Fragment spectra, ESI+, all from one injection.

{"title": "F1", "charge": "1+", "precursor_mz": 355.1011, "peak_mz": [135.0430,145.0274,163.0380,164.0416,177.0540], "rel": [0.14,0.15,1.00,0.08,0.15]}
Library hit: Chlorogenic Acid; C16H18O9; [M+H]+; O=C(C=Cc1ccc(O)c(O)c1)OC1CC(O)(C(=O)O)CC(O)C1O. Ambiguous: Cryptochlorogenic acid (O=C(C=Cc1ccc(O)c(O)c1)OC1C(O)CC(O)(C(=O)O)CC1O) fits too. Compound class: Organic oxygen compounds / Organooxygen compounds. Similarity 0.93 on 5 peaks. Elutes at 2.5 min.
Fragment ions: 135.0430 = C8H7O2+; 145.0274 = C9H5O2+; 163.0380 = C9H7O3+ (C7H12O6 lost)

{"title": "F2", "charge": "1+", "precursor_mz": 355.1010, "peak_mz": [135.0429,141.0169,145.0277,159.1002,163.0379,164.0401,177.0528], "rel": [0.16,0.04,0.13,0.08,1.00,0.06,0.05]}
[M+H]+, C16H18O9, O=C(C=Cc1ccc(O)c(O)c1)OC1CC(O)(C(=O)O)CC(O)C1O, Chlorogenic Acid [level 2] The spectrum does not separate it from Cryptochlorogenic acid (O=C(C=Cc1ccc(O)c(O)c1)OC1C(O)CC(O)(C(=O)O)CC1O). (Organic oxygen compounds / Organooxygen compounds). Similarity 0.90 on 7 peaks. Elutes at 2.6 min.
Fragment ions: 135.0429 = C8H7O2+; 145.0277 = C9H5O2+; 163.0379 = C9H7O3+ (C7H12O6 lost)

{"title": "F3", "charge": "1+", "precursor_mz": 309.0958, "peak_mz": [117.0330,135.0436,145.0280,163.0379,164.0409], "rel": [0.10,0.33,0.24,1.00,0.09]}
Composition C15H17O7+; not identified further. Likely class: Cinnamic acids and derivatives. Elutes at 2.6 min.
Fragment ions: 117.0330 = C8H5O+ (C7H12O6 lost); 135.0436 = C8H7O2+ (C7H10O5 lost); 145.0280 = C9H5O2+ (C6H12O5 lost); 163.0379 = C9H7O3+ (C6H10O4 lost)

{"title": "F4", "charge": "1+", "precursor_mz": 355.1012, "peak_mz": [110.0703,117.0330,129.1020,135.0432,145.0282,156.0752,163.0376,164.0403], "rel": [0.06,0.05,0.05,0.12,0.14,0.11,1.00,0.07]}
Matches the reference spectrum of Chlorogenic Acid. Formula C16H18O9, ion [M+H]+, structure O=C(C=Cc1ccc(O)c(O)c1)OC1CC(O)(C(=O)O)CC(O)C1O. The spectrum does not separate it from Cryptochlorogenic acid (O=C(C=Cc1ccc(O)c(O)c1)OC1C(O)CC(O)(C(=O)O)CC1O). Class: Organooxygen compounds. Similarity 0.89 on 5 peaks. Elutes at 2.6 min.
Fragment ions: 117.0330 = C8H5O+; 135.0432 = C8H7O2+; 145.0282 = C9H5O2+; 163.0376 = C9H7O3+ (C7H12O6 lost)

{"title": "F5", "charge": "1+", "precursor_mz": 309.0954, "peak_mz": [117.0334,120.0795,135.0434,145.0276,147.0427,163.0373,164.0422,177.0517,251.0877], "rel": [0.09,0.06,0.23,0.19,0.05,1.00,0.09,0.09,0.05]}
Composition C15H17O7+; not identified further. Likely class: Cinnamic acids and derivatives. Elutes at 2.7 min.
Fragment ions: 117.0334 = C8H5O+ (C7H12O6 lost); 135.0434 = C8H7O2+ (C7H10O5 lost); 145.0276 = C9H5O2+ (C6H12O5 lost); 147.0427 = C9H7O2+ (C6H10O5 lost); 163.0373 = C9H7O3+ (C6H10O4 lost)

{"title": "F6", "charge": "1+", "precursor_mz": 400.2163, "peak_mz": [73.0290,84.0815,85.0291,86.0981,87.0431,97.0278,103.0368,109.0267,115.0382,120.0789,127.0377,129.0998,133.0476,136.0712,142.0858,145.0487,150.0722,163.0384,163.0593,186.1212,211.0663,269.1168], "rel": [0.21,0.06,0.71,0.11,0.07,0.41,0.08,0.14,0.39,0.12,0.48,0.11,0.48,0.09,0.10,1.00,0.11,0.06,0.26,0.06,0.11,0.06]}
C16H34NO10+; most likely C16H30O10 as [M+NH4]+. No structure assigned. Elutes at 2.8 min.
Possible structures for C16H30O10 [M+NH4]+ (probability): CCCCCOC1OC(COC2OCC(O)C(O)C2O)C(O)C(O)C1O (in silico): 0.08; CC(C)CCOC1OC(COC2OCC(O)C(O)C2O)C(O)C(O)C1O: 0.04; none of these: 0.88
Fragment ions: 73.0290 = C3H5O2+; 85.0291 = C4H5O2+; 87.0431 = C4H7O2+; 97.0278 = C5H5O2+; 109.0267 = C6H5O2+; 115.0382 = C5H7O3+; 127.0377 = C6H7O3+; 133.0476 = C5H9O4+; 145.0487 = C6H9O4+; 163.0384 = C9H7O3+; 163.0593 = C6H11O5+

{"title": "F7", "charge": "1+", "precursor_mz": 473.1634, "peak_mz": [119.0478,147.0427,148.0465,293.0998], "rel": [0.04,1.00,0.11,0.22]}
C21H29O12+; most likely C21H28O12 as [M+H]+. No structure assigned. Elutes at 2.9 min.
Possible structures for C21H28O12 [M+H]+ (probability): CC1OC(OCC2OC(O)C(O)C(O)C2O)C(O)C(O)C1OC(=O)C=Cc1ccc(O)cc1 (in silico): 0.10; CC1OC(OCC2OC(O)C(O)C(O)C2O)C(OC(=O)C=Cc2ccc(O)cc2)C(O)C1O (in silico): 0.05; none of these: 0.85
Fragment ions: 119.0478 = C8H7O+; 147.0427 = C9H7O2+; 293.0998 = C15H17O6+ (C6H12O6 lost)

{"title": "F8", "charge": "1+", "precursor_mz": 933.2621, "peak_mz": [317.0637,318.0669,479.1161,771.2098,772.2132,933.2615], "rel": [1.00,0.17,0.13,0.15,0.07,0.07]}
Putatively Petunidin-3-coumaroyl rutinoside-5-glucoside (C43H49O23, [M]+): COc1cc(-c2[o+]c3cc(O)cc(OC4OC(CO)C(O)C(O)C4O)c3cc2OC2OC(COC3OC(C)C(OC(=O)C=Cc4ccc(O)cc4)C(O)C3O)C(O)C(O)C2O)cc(O)c1O A positional isomer or stereoisomer could give the same spectrum. (Flavonoids). Elutes at 3.0 min.
Fragment ions: 317.0637 = C16H13O7+; 479.1161 = C22H23O12+; 771.2098 = C37H39O18+ (C6H10O5 lost); 933.2615 = C43H49O23+ (precursor)

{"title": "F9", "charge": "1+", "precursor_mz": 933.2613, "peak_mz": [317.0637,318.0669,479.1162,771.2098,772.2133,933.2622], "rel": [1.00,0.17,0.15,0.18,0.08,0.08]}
Putatively Petunidin-3-coumaroyl rutinoside-5-glucoside (C43H49O23, [M]+): COc1cc(-c2[o+]c3cc(O)cc(OC4OC(CO)C(O)C(O)C4O)c3cc2OC2OC(COC3OC(C)C(OC(=O)C=Cc4ccc(O)cc4)C(O)C3O)C(O)C(O)C2O)cc(O)c1O Isomers are not excluded. (Phenylpropanoids and polyketides / Flavonoids). Elutes at 3.0 min.
Fragment ions: 317.0637 = C16H13O7+; 479.1162 = C22H23O12+; 771.2098 = C37H39O18+ (C6H10O5 lost); 933.2622 = C43H49O23+ (precursor)

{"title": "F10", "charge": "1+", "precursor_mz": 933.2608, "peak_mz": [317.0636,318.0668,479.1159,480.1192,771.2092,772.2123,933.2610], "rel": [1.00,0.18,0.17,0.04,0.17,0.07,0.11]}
Petunidin-3-coumaroyl rutinoside-5-glucoside, C43H49O23, [M]+, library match (level 2). SMILES COc1cc(-c2[o+]c3cc(O)cc(OC4OC(CO)C(O)C(O)C4O)c3cc2OC2OC(COC3OC(C)C(OC(=O)C=Cc4ccc(O)cc4)C(O)C3O)C(O)C(O)C2O)cc(O)c1O Stereochemistry is not determined. Class: Flavonoids. Elutes at 3.2 min.
Fragment ions: 317.0636 = C16H13O7+; 479.1159 = C22H23O12+; 771.2092 = C37H39O18+ (C6H10O5 lost); 933.2610 = C43H49O23+ (precursor)

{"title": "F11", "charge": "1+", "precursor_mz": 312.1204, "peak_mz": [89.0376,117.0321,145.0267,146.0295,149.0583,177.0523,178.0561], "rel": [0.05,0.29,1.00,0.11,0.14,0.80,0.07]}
Composition C18H18NO4+; not identified further. Elutes at 3.4 min.
Fragment ions: 89.0376 = C7H5+; 117.0321 = C8H5O+ (C10H13NO3 lost); 145.0267 = C9H5O2+ (C9H13NO2 lost); 149.0583 = C9H9O2+ (C9H9NO2 lost)

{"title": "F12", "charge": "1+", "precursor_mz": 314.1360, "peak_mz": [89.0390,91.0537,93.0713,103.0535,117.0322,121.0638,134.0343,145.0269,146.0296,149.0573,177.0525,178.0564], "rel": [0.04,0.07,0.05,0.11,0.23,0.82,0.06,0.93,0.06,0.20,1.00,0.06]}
Putatively feruloyltyramine (C18H19NO4, [M+H]+): c1cc(CCN=C(O)C=Cc2ccc(O)c(OC)c2)ccc1O. (Benzenoids / Phenols). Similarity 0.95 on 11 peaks. Elutes at 4.0 min.
Fragment ions: 89.0390 = C7H5+; 91.0537 = C7H7+ benzyl/tropylium; 103.0535 = C8H7+; 117.0322 = C8H5O+ (C10H15NO3 lost); 121.0638 = C8H9O+ (*CCc1ccc(O)cc1); 145.0269 = C9H5O2+ (C9H15NO2 lost); 177.0525 = C10H9O3+ (C8H11NO lost)

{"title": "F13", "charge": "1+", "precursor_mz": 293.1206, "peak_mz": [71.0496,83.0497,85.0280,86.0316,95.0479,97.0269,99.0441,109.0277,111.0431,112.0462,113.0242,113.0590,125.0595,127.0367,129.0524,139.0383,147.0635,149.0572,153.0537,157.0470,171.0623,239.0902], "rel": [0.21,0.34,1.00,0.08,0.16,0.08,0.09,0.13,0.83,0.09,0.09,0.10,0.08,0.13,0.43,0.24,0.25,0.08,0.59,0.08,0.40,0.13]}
Composition C12H21O8+; not identified further. Elutes at 4.1 min.
Fragment ions: 71.0496 = C4H7O+; 83.0497 = C5H7O+; 85.0280 = C4H5O2+; 95.0479 = C6H7O+ (C6H14O7 lost); 97.0269 = C5H5O2+ (C7H16O6 lost); 99.0441 = C5H7O2+ (C7H14O6 lost); 109.0277 = C6H5O2+ (C6H16O6 lost); 111.0431 = C6H7O2+ (C6H14O6 lost); 113.0242 = C5H5O3+ (C7H16O5 lost); 113.0590 = C6H9O2+ (C6H12O6 lost); 125.0595 = C7H9O2+ (C5H12O6 lost); 139.0383 = C7H7O3+ (C5H14O5 lost); 147.0635 = C6H11O4+ (C6H10O4 lost); 153.0537 = C8H9O3+ (C4H12O5 lost); 239.0902 = C12H15O5+ (3 H2O lost)

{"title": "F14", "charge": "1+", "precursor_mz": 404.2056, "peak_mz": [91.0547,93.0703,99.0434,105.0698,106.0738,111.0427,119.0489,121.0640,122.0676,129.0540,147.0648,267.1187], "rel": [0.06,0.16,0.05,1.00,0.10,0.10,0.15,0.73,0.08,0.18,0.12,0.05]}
C22H30NO6+; most likely C22H26O6 as [M+NH4]+. No structure assigned. Elutes at 5.3 min.
Possible structures for C22H26O6 [M+NH4]+ (probability): Cc1ccc(C2OC3COC(c4ccc(C)cc4)OC3C(C(O)CO)O2)cc1: 0.47; Cc1ccc(C2OCC(C(O)C(O)C3COC(c4ccc(C)cc4)O3)O2)cc1: 0.09; Cc1ccccc1C1OC2COC(c3ccccc3C)OC2C(C(O)CO)O1: 0.04; Cc1ccc(C2OCC(C3OC(c4ccc(C)cc4)OC3C(O)CO)O2)cc1: 0.03; none of these: 0.37
Fragment ions: 91.0547 = C7H7+; 93.0703 = C7H9+; 99.0434 = C5H7O2+; 105.0698 = C8H9+; 111.0427 = C6H7O2+; 119.0489 = C8H7O+; 121.0640 = C8H9O+; 129.0540 = C6H9O3+; 147.0648 = C6H11O4+

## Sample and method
Organism or sample type: Solanum tuberosum
MS platform: maXis
Study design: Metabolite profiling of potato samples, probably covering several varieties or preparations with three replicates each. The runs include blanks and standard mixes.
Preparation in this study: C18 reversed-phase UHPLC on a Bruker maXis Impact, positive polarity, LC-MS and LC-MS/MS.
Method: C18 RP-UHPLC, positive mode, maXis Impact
Dataset: Food potato 2018
Accession: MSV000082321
